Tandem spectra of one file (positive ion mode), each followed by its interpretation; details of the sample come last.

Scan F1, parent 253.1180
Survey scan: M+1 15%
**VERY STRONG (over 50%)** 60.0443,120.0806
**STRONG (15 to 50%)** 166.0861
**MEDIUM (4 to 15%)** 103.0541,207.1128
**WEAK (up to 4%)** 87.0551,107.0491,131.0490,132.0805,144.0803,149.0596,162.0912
[M+H]+ of C12H16N2O4. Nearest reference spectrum Ser-phe, c1cccc(CC(NC(=O)C(N)CO)C(=O)O)c1; the fit is partial, so an isomer is as likely. (Organic acids and derivatives > Carboxylic acids and derivatives). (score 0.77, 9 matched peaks). It comes off at 448 s. Energy setting: 50.
Assigned peaks: 60.0443: C2H6NO+; 87.0551: C3H7N2O+; 120.0806: C8H10N+; 131.0490: C9H7O+; 144.0803: C10H10N+; 149.0596: C9H9O2+; 162.0912: C10H12NO+; 166.0861: C9H12NO2+; 207.1128: C11H15N2O2+

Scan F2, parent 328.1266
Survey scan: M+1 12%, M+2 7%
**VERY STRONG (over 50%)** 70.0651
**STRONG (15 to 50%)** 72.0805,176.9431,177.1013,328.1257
Ion formula C12H23KN3O5+; adduct and structure open. Another ion of the same compound would help confirm this. It comes off at 447 s. Energy setting: 50.
Assigned peaks: 70.0651: C4H8N+; 72.0805: C4H10N+; 177.1013: C10H13N2O+; 328.1257: C12H23KN3O5+ precursor

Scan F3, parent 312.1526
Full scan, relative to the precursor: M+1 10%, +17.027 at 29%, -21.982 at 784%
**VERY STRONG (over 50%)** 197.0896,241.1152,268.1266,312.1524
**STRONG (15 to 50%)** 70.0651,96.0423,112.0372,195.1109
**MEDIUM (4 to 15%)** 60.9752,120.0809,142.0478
C12H23N3NaO5+; most likely C12H23N3O5 as [M+Na]+. No structure assigned. It comes off at 447 s. Energy setting: 50.
Assigned peaks: 70.0651: C4H8N+; 96.0423: C3H7NNaO+; 112.0372: C3H7NNaO2+; 120.0809: C8H10N+; 142.0478: C4H9NNaO3+; 195.1109: C8H16N2NaO2+; 197.0896: C7H14N2NaO3+; 241.1152: C9H18N2NaO4+; 268.1266: C10H19N3NaO4+; 312.1524: C12H23N3NaO5+ precursor
Chance of each structure for C12H23N3O5 [M+Na]+: Thr-Val-Ala, CC(NC(=O)C(NC(=O)C(N)C(C)O)C(C)C)C(=O)O (0.45); not listed (0.55)

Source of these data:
Species: Escherichia coli
MS platform: Thermo Orbitrap Exploris 240
Time: 4 h
Material: culture supernatant
Dose: 4x MIC
Strain: clinical isolate
Data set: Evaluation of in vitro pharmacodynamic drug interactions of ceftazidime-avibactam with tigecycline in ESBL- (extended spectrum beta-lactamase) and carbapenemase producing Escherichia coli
